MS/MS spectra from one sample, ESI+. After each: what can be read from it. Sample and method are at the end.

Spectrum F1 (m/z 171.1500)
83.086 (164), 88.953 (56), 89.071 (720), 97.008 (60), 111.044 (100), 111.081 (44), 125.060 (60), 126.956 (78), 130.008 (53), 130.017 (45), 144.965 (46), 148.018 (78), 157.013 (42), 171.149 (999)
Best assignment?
Likely formula C9H18N2O ([M+H]+, ion C9H19N2O+). Estimated probability 0.94. Elutes at 0.8 min.
Fragment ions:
  83.086: C6H11+
  89.071: C3H9N2O+
  111.081: C7H11O+
  171.149: C9H19N2O+ (precursor)

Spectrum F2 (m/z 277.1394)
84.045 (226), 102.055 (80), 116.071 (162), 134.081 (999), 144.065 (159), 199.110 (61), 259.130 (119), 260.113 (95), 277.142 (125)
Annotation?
Likely formula C11H20N2O6 ([M+H]+, ion C11H21N2O6+). Class: Carboxylic acids and derivatives. Estimated probability 0.97. Elutes at 1.0 min.
Fragment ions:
  84.045: C4H6NO+
  102.055: C4H8NO2+
  116.071: C5H10NO2+
  134.081: C5H12NO3+
  144.065: C6H10NO3+
  259.130: C11H19N2O5+
  260.113: C11H18NO6+
  277.142: C11H21N2O6+ (precursor)

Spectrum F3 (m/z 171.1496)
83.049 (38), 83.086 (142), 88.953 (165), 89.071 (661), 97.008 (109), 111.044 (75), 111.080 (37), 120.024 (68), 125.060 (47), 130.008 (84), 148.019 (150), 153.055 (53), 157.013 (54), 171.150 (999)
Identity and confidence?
Likely formula C9H18N2O ([M+H]+, ion C9H19N2O+). Estimated probability 0.95. Elutes at 1.7 min.
Fragment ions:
  83.049: C5H7O+
  83.086: C6H11+
  89.071: C3H9N2O+
  111.080: C7H11O+
  171.150: C9H19N2O+ (precursor)

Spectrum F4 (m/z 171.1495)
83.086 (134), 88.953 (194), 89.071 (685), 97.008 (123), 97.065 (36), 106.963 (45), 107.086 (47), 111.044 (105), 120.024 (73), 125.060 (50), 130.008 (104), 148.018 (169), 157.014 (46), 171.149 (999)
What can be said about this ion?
Likely formula C9H18N2O ([M+H]+, ion C9H19N2O+). Estimated probability 0.95. Elutes at 2.2 min.
Fragment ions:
  83.086: C6H11+
  89.071: C3H9N2O+
  97.065: C6H9O+
  107.086: C8H11+
  171.149: C9H19N2O+ (precursor)

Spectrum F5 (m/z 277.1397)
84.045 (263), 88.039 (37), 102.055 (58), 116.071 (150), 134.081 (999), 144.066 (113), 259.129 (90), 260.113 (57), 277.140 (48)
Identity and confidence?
Likely formula C11H20N2O6 ([M+H]+, ion C11H21N2O6+). Class: Carboxylic acids and derivatives. Estimated probability 0.99. Elutes at 0.9 min.
Fragment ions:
  84.045: C4H6NO+
  102.055: C4H8NO2+
  116.071: C5H10NO2+
  134.081: C5H12NO3+
  144.066: C6H10NO3+
  259.129: C11H19N2O5+
  260.113: C11H18NO6+
  277.140: C11H21N2O6+ (precursor)

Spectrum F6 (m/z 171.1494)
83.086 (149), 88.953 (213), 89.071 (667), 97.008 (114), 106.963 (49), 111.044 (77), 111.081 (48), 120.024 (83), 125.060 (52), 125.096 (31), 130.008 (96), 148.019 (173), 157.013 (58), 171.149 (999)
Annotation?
Likely formula C9H18N2O ([M+H]+, ion C9H19N2O+). Estimated probability 0.95. Elutes at 2.3 min.
Fragment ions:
  83.086: C6H11+
  89.071: C3H9N2O+
  111.081: C7H11O+
  125.096: C8H13O+
  171.149: C9H19N2O+ (precursor)

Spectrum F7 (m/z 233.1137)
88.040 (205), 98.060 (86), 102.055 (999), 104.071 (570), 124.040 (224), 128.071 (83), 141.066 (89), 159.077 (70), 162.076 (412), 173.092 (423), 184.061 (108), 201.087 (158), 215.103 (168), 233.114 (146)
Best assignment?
Likely formula C9H16N2O5 ([M+H]+, ion C9H17N2O5+). Class: Carboxylic acids and derivatives. Estimated probability 0.97. Elutes at 1.2 min.
Fragment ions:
  88.040: C3H6NO2+
  98.060: C5H8NO+
  102.055: C4H8NO2+
  104.071: C4H10NO2+
  124.040: C6H6NO2+
  128.071: C6H10NO2+
  141.066: C6H9N2O2+
  159.077: C6H11N2O3+
  162.076: C6H12NO4+
  173.092: C7H13N2O3+
  184.061: C8H10NO4+
  201.087: C8H13N2O4+
  215.103: C9H15N2O4+
  233.114: C9H17N2O5+ (precursor)

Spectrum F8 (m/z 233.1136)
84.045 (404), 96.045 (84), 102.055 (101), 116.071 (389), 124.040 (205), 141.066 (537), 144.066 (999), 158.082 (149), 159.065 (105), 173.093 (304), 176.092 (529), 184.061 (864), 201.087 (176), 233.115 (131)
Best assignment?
Likely formula C9H16N2O5 ([M+H]+, ion C9H17N2O5+). Class: Carboxylic acids and derivatives. Estimated probability 0.97. Elutes at 1.5 min.
Fragment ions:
  84.045: C4H6NO+
  96.045: C5H6NO+
  102.055: C4H8NO2+
  116.071: C5H10NO2+
  124.040: C6H6NO2+
  141.066: C6H9N2O2+
  144.066: C6H10NO3+
  158.082: C7H12NO3+
  159.065: C7H11O4+
  173.093: C7H13N2O3+
  176.092: C7H14NO4+
  184.061: C8H10NO4+
  201.087: C8H13N2O4+
  233.115: C9H17N2O5+ (precursor)

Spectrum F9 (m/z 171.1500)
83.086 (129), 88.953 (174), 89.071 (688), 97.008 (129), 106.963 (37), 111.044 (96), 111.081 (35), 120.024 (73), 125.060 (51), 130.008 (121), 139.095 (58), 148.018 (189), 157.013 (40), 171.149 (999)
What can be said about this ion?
Likely formula C9H18N2O ([M+H]+, ion C9H19N2O+). Estimated probability 0.95. Elutes at 1.1 min.
Fragment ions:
  83.086: C6H11+
  89.071: C3H9N2O+
  111.081: C7H11O+
  171.149: C9H19N2O+ (precursor)

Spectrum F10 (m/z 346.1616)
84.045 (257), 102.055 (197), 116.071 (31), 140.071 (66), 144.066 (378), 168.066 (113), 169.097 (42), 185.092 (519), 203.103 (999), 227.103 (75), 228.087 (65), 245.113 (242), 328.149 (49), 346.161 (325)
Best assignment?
Composition C14H24N3O7+; not identified further. Class: Carboxylic acids and derivatives. Estimated probability 0.96. Elutes at 0.9 min.
Possible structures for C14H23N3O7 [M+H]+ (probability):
  COC(=O)C(N)CCC(=O)NC(CCN1CCC1C(=O)O)C(=O)O (in silico) 11%
  something else 89%
Fragment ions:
  84.045: C4H6NO+
  102.055: C4H8NO2+
  140.071: C7H10NO2+
  144.066: C6H10NO3+
  168.066: C8H10NO3+
  169.097: C8H13N2O2+
  185.092: C8H13N2O3+
  203.103: C8H15N2O4+
  227.103: C10H15N2O4+
  228.087: C10H14NO5+
  245.113: C10H17N2O5+
  346.161: C14H24N3O7+ (precursor)

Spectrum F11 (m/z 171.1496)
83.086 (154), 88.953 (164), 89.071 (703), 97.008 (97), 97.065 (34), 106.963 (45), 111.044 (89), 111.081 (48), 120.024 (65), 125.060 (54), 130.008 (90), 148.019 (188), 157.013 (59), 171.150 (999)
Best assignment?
Likely formula C9H18N2O ([M+H]+, ion C9H19N2O+). Estimated probability 0.95. Elutes at 1.9 min.
Fragment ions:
  83.086: C6H11+
  89.071: C3H9N2O+
  97.065: C6H9O+
  111.081: C7H11O+
  171.150: C9H19N2O+ (precursor)

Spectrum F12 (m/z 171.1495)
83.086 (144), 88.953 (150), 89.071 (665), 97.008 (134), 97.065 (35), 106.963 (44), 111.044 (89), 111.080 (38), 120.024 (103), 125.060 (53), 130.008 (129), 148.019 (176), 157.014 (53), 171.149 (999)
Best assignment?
Likely formula C9H18N2O ([M+H]+, ion C9H19N2O+). Estimated probability 0.95. Elutes at 1.1 min.
Fragment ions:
  83.086: C6H11+
  89.071: C3H9N2O+
  97.065: C6H9O+
  111.080: C7H11O+
  171.149: C9H19N2O+ (precursor)

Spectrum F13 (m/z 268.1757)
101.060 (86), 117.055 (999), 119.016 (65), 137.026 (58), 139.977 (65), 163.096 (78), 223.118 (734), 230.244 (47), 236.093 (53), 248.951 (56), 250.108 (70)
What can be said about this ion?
Likely formula C11H22O6 ([M+NH4]+, ion C11H26NO6+). Class: Carboxylic acids and derivatives. Estimated probability 0.93. Elutes at 2.7 min.
Possible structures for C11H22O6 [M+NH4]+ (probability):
  methyl 2-[2-[2-(2-ethoxyethoxy)ethoxy]ethoxy]acetate, CCOCCOCCOCCOCC(=O)OC 11%
  something else 89%
Fragment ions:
  101.060: C5H9O2+
  117.055: C5H9O3+
  163.096: C7H15O4+
  223.118: C9H19O6+

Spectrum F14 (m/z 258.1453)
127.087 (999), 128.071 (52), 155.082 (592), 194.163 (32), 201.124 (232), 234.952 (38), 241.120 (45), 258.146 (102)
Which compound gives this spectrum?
Likely formula C11H19N3O4 ([M+H]+, ion C11H20N3O4+). Class: Polypeptides. Estimated probability 0.99. Elutes at 1.2 min.
Possible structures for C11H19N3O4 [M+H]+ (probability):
  COC(=O)C(C)NC(=O)C1CCCN1C(=O)CN (in silico) 21%
  something else 79%
Fragment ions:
  127.087: C6H11N2O+
  128.071: C6H10NO2+
  155.082: C7H11N2O2+
  201.124: C9H17N2O3+
  258.146: C11H20N3O4+ (precursor)

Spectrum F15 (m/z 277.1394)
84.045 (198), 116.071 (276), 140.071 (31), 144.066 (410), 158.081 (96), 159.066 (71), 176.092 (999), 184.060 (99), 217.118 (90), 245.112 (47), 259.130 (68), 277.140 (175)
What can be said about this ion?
Likely formula C11H20N2O6 ([M+H]+, ion C11H21N2O6+). Class: Carboxylic acids and derivatives. Estimated probability 0.98. Elutes at 2.0 min.
Possible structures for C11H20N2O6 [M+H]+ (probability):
  COC(=O)CCC(NC(=O)C(N)C(C)O)C(=O)OC (in silico) 13%
  something else 87%
Fragment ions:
  84.045: C4H6NO+
  116.071: C5H10NO2+
  144.066: C6H10NO3+
  158.081: C7H12NO3+
  159.066: C7H11O4+
  176.092: C7H14NO4+
  184.060: C8H10NO4+
  217.118: C9H17N2O4+
  259.130: C11H19N2O5+
  277.140: C11H21N2O6+ (precursor)

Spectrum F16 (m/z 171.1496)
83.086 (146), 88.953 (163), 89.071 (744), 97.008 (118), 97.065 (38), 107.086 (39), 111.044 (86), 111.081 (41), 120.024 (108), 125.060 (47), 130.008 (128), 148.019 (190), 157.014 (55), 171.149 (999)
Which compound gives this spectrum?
Likely formula C9H18N2O ([M+H]+, ion C9H19N2O+). Estimated probability 0.95. Elutes at 1.6 min.
Fragment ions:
  83.086: C6H11+
  89.071: C3H9N2O+
  97.065: C6H9O+
  107.086: C8H11+
  111.081: C7H11O+
  171.149: C9H19N2O+ (precursor)

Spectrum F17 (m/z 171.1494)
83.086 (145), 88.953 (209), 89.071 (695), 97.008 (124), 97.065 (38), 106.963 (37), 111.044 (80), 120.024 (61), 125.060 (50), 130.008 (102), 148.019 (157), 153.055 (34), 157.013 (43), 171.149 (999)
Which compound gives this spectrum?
Likely formula C9H18N2O ([M+H]+, ion C9H19N2O+). Estimated probability 0.95. Elutes at 2.1 min.
Fragment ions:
  83.086: C6H11+
  89.071: C3H9N2O+
  97.065: C6H9O+
  171.149: C9H19N2O+ (precursor)

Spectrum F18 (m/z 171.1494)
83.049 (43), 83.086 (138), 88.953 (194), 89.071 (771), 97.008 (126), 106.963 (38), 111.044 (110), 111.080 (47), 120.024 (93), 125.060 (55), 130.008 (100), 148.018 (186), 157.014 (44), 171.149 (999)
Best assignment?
Likely formula C9H18N2O ([M+H]+, ion C9H19N2O+). Estimated probability 0.95. Elutes at 2.0 min.
Fragment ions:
  83.049: C5H7O+
  83.086: C6H11+
  89.071: C3H9N2O+
  111.080: C7H11O+
  171.149: C9H19N2O+ (precursor)

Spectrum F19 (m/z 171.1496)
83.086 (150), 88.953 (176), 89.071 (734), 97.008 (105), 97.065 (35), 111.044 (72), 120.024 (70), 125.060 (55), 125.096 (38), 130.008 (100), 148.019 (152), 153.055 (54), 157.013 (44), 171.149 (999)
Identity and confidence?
Likely formula C9H18N2O ([M+H]+, ion C9H19N2O+). Estimated probability 0.95. Elutes at 1.4 min.
Fragment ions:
  83.086: C6H11+
  89.071: C3H9N2O+
  97.065: C6H9O+
  125.096: C8H13O+
  171.149: C9H19N2O+ (precursor)

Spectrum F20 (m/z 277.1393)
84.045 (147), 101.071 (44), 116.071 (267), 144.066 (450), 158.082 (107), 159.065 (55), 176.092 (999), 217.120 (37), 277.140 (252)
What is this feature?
Likely formula C11H20N2O6 ([M+H]+, ion C11H21N2O6+). Class: Carboxylic acids and derivatives. Estimated probability 0.97. Elutes at 1.7 min.
Possible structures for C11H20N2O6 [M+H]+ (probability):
  COC(=O)CCC(NC(=O)C(N)C(C)O)C(=O)OC (in silico) 13%
  something else 87%
Fragment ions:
  84.045: C4H6NO+
  101.071: C4H9N2O+
  116.071: C5H10NO2+
  144.066: C6H10NO3+
  158.082: C7H12NO3+
  159.065: C7H11O4+
  176.092: C7H14NO4+
  277.140: C11H21N2O6+ (precursor)

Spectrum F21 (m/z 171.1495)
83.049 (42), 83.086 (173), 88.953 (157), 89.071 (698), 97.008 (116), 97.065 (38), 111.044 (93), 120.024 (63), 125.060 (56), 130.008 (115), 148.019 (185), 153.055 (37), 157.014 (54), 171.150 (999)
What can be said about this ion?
Likely formula C9H18N2O ([M+H]+, ion C9H19N2O+). Estimated probability 0.95. Elutes at 1.3 min.
Fragment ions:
  83.049: C5H7O+
  83.086: C6H11+
  89.071: C3H9N2O+
  97.065: C6H9O+
  171.150: C9H19N2O+ (precursor)

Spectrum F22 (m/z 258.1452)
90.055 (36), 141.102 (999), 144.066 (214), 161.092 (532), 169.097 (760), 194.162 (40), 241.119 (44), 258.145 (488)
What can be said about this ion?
Likely formula C11H19N3O4 ([M+H]+, ion C11H20N3O4+). Estimated probability 1.00. Elutes at 0.9 min.
Fragment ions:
  141.102: C7H13N2O+
  144.066: C6H10NO3+
  161.092: C6H13N2O3+
  169.097: C8H13N2O2+
  241.119: C11H17N2O4+
  258.145: C11H20N3O4+ (precursor)

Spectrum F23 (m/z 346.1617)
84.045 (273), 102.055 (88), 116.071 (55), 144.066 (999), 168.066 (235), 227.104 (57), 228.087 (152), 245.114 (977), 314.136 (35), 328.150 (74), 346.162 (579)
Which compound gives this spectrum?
Ion formula probably C14H24N3O7+. Estimated probability 0.71. Elutes at 1.0 min.
Fragment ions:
  84.045: C4H6NO+
  102.055: C4H8NO2+
  116.071: C5H10NO2+
  144.066: C6H10NO3+
  168.066: C8H10NO3+
  227.104: C10H15N2O4+
  228.087: C10H14NO5+
  245.114: C10H17N2O5+
  328.150: C14H22N3O6+
  346.162: C14H24N3O7+ (precursor)

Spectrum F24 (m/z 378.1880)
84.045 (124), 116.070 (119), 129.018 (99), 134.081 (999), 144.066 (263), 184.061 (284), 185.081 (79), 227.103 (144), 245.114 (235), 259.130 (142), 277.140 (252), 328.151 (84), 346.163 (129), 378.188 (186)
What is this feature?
Likely formula C15H27N3O8 ([M+H]+, ion C15H28N3O8+). Class: Carboxylic acids and derivatives. Estimated probability 0.88. Elutes at 1.4 min.
Fragment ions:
  84.045: C4H6NO+
  116.070: C5H10NO2+
  129.018: C5H5O4+
  134.081: C5H12NO3+
  144.066: C6H10NO3+
  184.061: C8H10NO4+
  185.081: C9H13O4+
  227.103: C10H15N2O4+
  245.114: C10H17N2O5+
  259.130: C11H19N2O5+
  277.140: C11H21N2O6+
  328.151: C14H22N3O6+
  378.188: C15H28N3O8+ (precursor)

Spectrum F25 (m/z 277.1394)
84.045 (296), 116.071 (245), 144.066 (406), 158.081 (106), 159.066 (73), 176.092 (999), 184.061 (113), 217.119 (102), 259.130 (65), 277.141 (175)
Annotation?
Likely formula C11H20N2O6 ([M+H]+, ion C11H21N2O6+). Class: Carboxylic acids and derivatives. Estimated probability 0.98. Elutes at 1.9 min.
Possible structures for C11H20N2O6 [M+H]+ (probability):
  COC(=O)CCC(NC(=O)C(N)C(C)O)C(=O)OC (in silico) 13%
  something else 87%
Fragment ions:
  84.045: C4H6NO+
  116.071: C5H10NO2+
  144.066: C6H10NO3+
  158.081: C7H12NO3+
  159.066: C7H11O4+
  176.092: C7H14NO4+
  184.061: C8H10NO4+
  217.119: C9H17N2O4+
  259.130: C11H19N2O5+
  277.141: C11H21N2O6+ (precursor)

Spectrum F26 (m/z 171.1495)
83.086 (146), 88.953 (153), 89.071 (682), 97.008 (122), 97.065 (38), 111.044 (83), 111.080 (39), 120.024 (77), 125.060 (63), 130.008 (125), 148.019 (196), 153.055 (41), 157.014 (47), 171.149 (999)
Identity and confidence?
Likely formula C9H18N2O ([M+H]+, ion C9H19N2O+). Estimated probability 0.95. Elutes at 1.5 min.
Fragment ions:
  83.086: C6H11+
  89.071: C3H9N2O+
  97.065: C6H9O+
  111.080: C7H11O+
  171.149: C9H19N2O+ (precursor)

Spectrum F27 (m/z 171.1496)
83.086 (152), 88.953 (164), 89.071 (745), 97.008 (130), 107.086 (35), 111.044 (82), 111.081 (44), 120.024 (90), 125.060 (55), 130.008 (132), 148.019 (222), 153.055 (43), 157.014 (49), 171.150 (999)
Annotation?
Likely formula C9H18N2O ([M+H]+, ion C9H19N2O+). Estimated probability 0.95. Elutes at 1.2 min.
Fragment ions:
  83.086: C6H11+
  89.071: C3H9N2O+
  107.086: C8H11+
  111.081: C7H11O+
  171.150: C9H19N2O+ (precursor)

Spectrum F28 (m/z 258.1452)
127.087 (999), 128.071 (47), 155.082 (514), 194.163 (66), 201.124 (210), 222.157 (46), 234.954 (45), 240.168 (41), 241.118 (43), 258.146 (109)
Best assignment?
Likely formula C11H19N3O4 ([M+H]+, ion C11H20N3O4+). Class: Polypeptides. Estimated probability 0.99. Elutes at 1.1 min.
Possible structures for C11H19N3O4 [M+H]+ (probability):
  COC(=O)C(C)NC(=O)C1CCCN1C(=O)CN (in silico) 21%
  something else 79%
Fragment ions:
  127.087: C6H11N2O+
  128.071: C6H10NO2+
  155.082: C7H11N2O2+
  201.124: C9H17N2O3+
  241.118: C11H17N2O4+
  258.146: C11H20N3O4+ (precursor)

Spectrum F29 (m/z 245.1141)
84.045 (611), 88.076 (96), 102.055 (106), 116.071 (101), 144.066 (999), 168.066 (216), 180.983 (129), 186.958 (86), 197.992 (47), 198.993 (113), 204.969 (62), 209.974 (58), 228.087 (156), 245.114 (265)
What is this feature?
Composition C10H17N2O5+; not identified further. Class: Carboxylic acids and derivatives. Estimated probability 0.99. Elutes at 0.7 min.
Fragment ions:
  84.045: C4H6NO+
  88.076: C4H10NO+
  102.055: C4H8NO2+
  116.071: C5H10NO2+
  144.066: C6H10NO3+
  168.066: C8H10NO3+
  228.087: C10H14NO5+
  245.114: C10H17N2O5+ (precursor)

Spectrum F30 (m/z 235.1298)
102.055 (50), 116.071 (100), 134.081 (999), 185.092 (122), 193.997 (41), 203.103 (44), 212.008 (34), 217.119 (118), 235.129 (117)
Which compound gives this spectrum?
Likely formula C9H18N2O5 ([M+H]+, ion C9H19N2O5+). Class: Carboxylic acids and derivatives. Estimated probability 0.99. Elutes at 0.7 min.
Fragment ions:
  102.055: C4H8NO2+
  116.071: C5H10NO2+
  134.081: C5H12NO3+
  185.092: C8H13N2O3+
  203.103: C8H15N2O4+
  217.119: C9H17N2O4+
  235.129: C9H19N2O5+ (precursor)

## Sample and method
Source given for the study: environmental samples
Mass spectrometer: Q Exactive
Run details: extract: solid-phase extraction (PPL); material: reef seawater dissolved organic matter (PPL extract); setting: coral reef, Moorea
Study: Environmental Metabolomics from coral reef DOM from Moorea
